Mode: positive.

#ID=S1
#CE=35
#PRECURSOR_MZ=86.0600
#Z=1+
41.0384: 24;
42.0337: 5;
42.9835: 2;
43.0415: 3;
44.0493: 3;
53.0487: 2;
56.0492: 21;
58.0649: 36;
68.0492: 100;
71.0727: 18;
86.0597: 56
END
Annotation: Likely formula C4H7NO ([M+H]+, ion C4H8NO+). Retention 3.2 min.
Peaks: 86.0597 C4H8NO+ (precursor) | 68.0492 C4H6N+ (H2O lost) | 58.0649 C3H8N+ (CO lost) | 56.0492 C3H6N+ (CH2O lost) | 42.0337 C2H4N+ (C2H4O lost) | 41.0384 C3H5+ (CH3NO lost)

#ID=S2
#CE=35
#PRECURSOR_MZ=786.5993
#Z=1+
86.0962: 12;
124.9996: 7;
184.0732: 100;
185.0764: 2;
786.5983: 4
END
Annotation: Composition C44H85NO8P+; not identified further. Retention 3.3 min.
Peaks: 786.5983 C44H85NO8P+ (precursor) | 184.0732 C5H15NO4P+ | 124.9996 C2H6O4P+ | 86.0962 C5H12N+

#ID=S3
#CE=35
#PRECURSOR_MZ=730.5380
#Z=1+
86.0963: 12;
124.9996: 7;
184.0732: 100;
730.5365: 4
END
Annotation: Composition C40H77NO8P+; not identified further. Likely class: Glycerophospholipids. Retention 3.3 min.
Peaks: 730.5365 C40H77NO8P+ (precursor) | 184.0732 C5H15NO4P+ | 124.9996 C2H6O4P+ | 86.0963 C5H12N+

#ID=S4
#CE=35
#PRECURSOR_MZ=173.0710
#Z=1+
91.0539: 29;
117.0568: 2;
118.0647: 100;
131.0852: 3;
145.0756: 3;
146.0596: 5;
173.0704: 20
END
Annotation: Likely formula C10H8N2O ([M+H]+, ion C10H9N2O+). Retention 3.3 min.
Peaks: 173.0704 C10H9N2O+ (precursor) | 146.0596 C9H8NO+ (HCN lost) | 118.0647 C8H8N+ (C2HNO lost) | 91.0539 C7H7+ (C3H2N2O lost)

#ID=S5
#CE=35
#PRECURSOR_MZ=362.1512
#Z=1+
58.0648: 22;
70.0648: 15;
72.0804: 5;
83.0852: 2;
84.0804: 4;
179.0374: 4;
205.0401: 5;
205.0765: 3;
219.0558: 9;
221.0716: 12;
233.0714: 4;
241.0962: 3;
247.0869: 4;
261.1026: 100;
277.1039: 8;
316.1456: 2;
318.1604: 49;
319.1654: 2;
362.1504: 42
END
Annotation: C18H20FN3O4, seen as [M+H]+. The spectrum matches Levofloxacin, CC1COc2c(N3CCN(C)CC3)c(F)cc3c(=O)c(C(=O)O)cn1c23 (MSI level 2). Class: Organoheterocyclic compounds / Quinolines and derivatives. Retention 3.4 min.
Peaks: 362.1504 C18H21FN3O4+ (precursor) | 318.1604 C17H21FN3O2+ (CO2 lost) | 261.1026 C14H14FN2O2+ | 247.0869 C13H12FN2O2+ | 241.0962 C14H13N2O2+ | 233.0714 C12H10FN2O2+ | 221.0716 C11H10FN2O2+ | 219.0558 C11H8FN2O2+ | 205.0765 C11H10FN2O+ | 205.0401 C10H6FN2O2+ | 84.0804 C5H10N+ | 72.0804 C4H10N+ | 70.0648 C4H8N+ | 58.0648 C3H8N+

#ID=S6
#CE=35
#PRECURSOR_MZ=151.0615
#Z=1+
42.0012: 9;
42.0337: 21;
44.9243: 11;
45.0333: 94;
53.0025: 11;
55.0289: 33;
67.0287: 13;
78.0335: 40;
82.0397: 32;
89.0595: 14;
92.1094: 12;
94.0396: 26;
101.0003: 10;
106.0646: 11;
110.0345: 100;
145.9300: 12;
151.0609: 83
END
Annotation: Composition C6H7N4O+; not identified further. Retention 3.5 min.
Peaks: 151.0609 C6H7N4O+ (precursor) | 110.0345 C4H4N3O+ (C2H3N lost) | 94.0396 C4H4N3+ (C2H3NO lost) | 82.0397 C3H4N3+ (C3H3NO lost) | 78.0335 C5H4N+ (CH3N3O lost) | 67.0287 C3H3N2+ (C3H4N2O lost) | 55.0289 C2H3N2+ (C4H4N2O lost) | 53.0025 C3HO+ (C3H6N4 lost) | 45.0333 C2H5O+ | 42.0337 C2H4N+

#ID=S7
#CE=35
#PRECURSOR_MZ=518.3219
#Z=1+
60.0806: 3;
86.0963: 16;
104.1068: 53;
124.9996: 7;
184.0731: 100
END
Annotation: Composition C24H50NNaO7P+; not identified further. Likely class: Glycerophospholipids. This ion alone may not settle the call. Retention 3.6 min.
Peaks: 104.1068 C5H14NO+ | 86.0963 C5H12N+

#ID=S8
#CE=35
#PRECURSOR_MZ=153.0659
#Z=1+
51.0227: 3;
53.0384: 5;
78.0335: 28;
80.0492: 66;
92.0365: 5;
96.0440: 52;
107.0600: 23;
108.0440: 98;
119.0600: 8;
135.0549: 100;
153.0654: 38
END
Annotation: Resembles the [M+H-H2O]+ spectrum of Norepinephrine (NCC(O)c1ccc(O)c(O)c1, m/z 152.0706); the precursor differs by +N -CH. Ion formula C7H9N2O2+. Treat the relationship as a lead only. Retention 3.7 min.
Peaks: 153.0654 C7H9N2O2+ (precursor) | 135.0549 C7H7N2O+ (H2O lost) | 108.0440 C6H6NO+ (CH3NO lost) | 107.0600 C6H7N2+ (CH2O2 lost) | 96.0440 C5H6NO+ (C2H3NO lost) | 80.0492 C5H6N+ (C2H3NO2 lost) | 78.0335 C5H4N+ (C2H5NO2 lost) | 53.0384 C4H5+ | 51.0227 C4H3+

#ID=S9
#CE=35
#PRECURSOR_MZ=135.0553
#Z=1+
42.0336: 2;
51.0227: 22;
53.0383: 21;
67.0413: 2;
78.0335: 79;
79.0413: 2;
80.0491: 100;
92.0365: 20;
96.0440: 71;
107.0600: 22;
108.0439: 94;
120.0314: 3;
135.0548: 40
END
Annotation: Composition C7H7N2O+; not identified further. Likely class: Pyridines and derivatives. May be an in-source fragment of S8. Retention 3.8 min.
Peaks: 135.0548 C7H7N2O+ (precursor) | 108.0439 C6H6NO+ (HCN lost) | 107.0600 C6H7N2+ (CO lost) | 96.0440 C5H6NO+ (C2HN lost) | 92.0365 C5H4N2+• | 80.0491 C5H6N+ (C2HNO lost) | 78.0335 C5H4N+ (C2H3NO lost) | 53.0383 C4H5+ (C3H2N2O lost) | 51.0227 C4H3+ (C3H4N2O lost)

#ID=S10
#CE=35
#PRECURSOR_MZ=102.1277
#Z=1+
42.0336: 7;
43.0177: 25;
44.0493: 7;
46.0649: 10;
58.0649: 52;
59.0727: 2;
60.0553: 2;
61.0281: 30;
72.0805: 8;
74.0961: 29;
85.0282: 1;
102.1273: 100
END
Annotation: Likely formula C6H15N ([M+H]+, ion C6H16N+). Likely class: Organonitrogen compounds. Retention 3.9 min.
Peaks: 102.1273 C6H16N+ (precursor) | 74.0961 C4H12N+ (C2H4 lost) | 72.0805 C4H10N+ (C2H6 lost) | 58.0649 C3H8N+ (C3H8 lost) | 46.0649 C2H8N+ (C4H8 lost) | 44.0493 C2H6N+ (C4H10 lost)
Structure candidates for C6H15N [M+H]+, most likely first: Triethylamine, CCN(CC)CC, p=62% | other, p=38%

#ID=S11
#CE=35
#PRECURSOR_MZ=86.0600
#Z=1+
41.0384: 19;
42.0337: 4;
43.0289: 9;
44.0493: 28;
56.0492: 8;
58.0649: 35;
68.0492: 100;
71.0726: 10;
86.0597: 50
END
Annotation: Likely formula C4H7NO ([M+H]+, ion C4H8NO+). Retention 4.0 min.
Peaks: 86.0597 C4H8NO+ (precursor) | 68.0492 C4H6N+ (H2O lost) | 58.0649 C3H8N+ (CO lost) | 56.0492 C3H6N+ (CH2O lost) | 44.0493 C2H6N+ (C2H2O lost) | 42.0337 C2H4N+ (C2H4O lost) | 41.0384 C3H5+ (CH3NO lost)

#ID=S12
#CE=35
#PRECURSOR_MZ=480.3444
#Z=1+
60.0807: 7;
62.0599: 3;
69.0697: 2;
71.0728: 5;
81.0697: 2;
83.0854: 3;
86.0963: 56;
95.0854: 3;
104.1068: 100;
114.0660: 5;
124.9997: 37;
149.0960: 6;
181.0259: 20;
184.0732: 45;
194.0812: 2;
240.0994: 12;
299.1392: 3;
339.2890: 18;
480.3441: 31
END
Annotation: Likely formula C24H50NO6P ([M+H]+, ion C24H51NO6P+). Likely class: Glycerophospholipids. Retention 4.0 min.
Peaks: 480.3441 C24H51NO6P+ (precursor) | 339.2890 C21H39O3+ | 240.0994 C8H19NO5P+ | 184.0732 C5H15NO4P+ | 181.0259 C5H10O5P+ | 149.0960 C10H13O+ | 124.9997 C2H6O4P+ | 104.1068 C5H14NO+ | 86.0963 C5H12N+ | 60.0807 C3H10N+

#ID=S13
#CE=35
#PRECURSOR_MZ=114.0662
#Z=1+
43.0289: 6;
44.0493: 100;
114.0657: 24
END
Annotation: Composition C4H8N3O+; not identified further. May be an in-source fragment. Retention 4.1 min.
Peaks: 114.0657 C4H8N3O+ (precursor) | 44.0493 C2H6N+ (C2H2N2O lost)

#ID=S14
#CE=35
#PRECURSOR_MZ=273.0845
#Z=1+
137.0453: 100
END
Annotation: Composition C10H9N8O2+; not identified further. Likely class: Imidazopyrimidines. Retention 4.4 min.
Peaks: 137.0453 C5H5N4O+

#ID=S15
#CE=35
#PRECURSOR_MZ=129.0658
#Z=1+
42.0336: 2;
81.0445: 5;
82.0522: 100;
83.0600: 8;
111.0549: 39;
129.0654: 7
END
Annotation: Likely formula C5H8N2O2 ([M+H]+, ion C5H9N2O2+). Retention 4.4 min.
Peaks: 129.0654 C5H9N2O2+ (precursor) | 111.0549 C5H7N2O+ (H2O lost) | 83.0600 C4H7N2+ (CH2O2 lost) | 81.0445 C4H5N2+ (CH4O2 lost)
Structure candidates for C5H8N2O2 [M+H]+, most likely first: 2-(1H-imidazol-5-yl)ethane-1,1-diol, OC(O)Cc1cnc[nH]1, p=36% | 2-(1H-imidazol-2-yl)ethane-1,1-diol, OC(O)Cc1ncc[nH]1, p=12% | 1-(1H-imidazol-2-yl)ethane-1,2-diol, OCC(O)c1ncc[nH]1, p=6% | other, p=46%

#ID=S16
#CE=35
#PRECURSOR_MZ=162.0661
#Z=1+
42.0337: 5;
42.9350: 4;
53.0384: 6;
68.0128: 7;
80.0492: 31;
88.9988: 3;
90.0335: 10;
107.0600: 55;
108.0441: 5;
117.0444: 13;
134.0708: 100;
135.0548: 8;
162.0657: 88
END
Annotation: Likely formula C8H7N3O ([M+H]+, ion C8H8N3O+). Retention 4.5 min.
Peaks: 162.0657 C8H8N3O+ (precursor) | 135.0548 C7H7N2O+ (HCN lost) | 134.0708 C7H8N3+ (CO lost) | 117.0444 C7H5N2+ (CH3NO lost) | 108.0441 C6H6NO+ (C2H2N2 lost) | 107.0600 C6H7N2+ (C2HNO lost) | 90.0335 C6H4N+ (C2H4N2O lost) | 80.0492 C5H6N+ (C3H2N2O lost) | 68.0128 C3H2NO+ (C5H6N2 lost) | 53.0384 C4H5+ | 42.0337 C2H4N+

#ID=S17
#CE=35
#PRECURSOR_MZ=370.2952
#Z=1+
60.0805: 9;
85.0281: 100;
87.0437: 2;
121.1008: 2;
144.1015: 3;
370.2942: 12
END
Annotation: CAR 14:1, C21H39NO4, [M+H]+; acylcarnitine by its class-specific fragments. Retention 4.6 min.
Peaks: 370.2942 C21H40NO4+ (precursor) | 85.0281 C4H5O2+ | 60.0805 C3H10N+

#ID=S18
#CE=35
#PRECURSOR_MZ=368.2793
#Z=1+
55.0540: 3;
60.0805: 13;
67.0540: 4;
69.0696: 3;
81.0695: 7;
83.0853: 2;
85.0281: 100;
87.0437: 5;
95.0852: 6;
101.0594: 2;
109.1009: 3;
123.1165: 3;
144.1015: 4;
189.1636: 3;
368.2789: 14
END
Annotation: Composition C21H38NO4+; not identified further. Likely class: Fatty Acyls. Retention 4.8 min.
Peaks: 368.2789 C21H38NO4+ (precursor) | 95.0852 C7H11+ | 87.0437 C4H7O2+ | 85.0281 C4H5O2+ | 81.0695 C6H9+ | 67.0540 C5H7+ | 60.0805 C3H10N+

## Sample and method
Organism: Homo sapiens
Mass spectrometer: Thermo Orbitrap Fusion Lumos Tribrid
Treatment: CD19 CAR T cell therapy
Method: HILIC positive
Clinical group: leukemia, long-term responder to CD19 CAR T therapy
Material: bone marrow serum
Time: day 28 after CAR T infusion
Sample: outcome: Long-term responders
Title: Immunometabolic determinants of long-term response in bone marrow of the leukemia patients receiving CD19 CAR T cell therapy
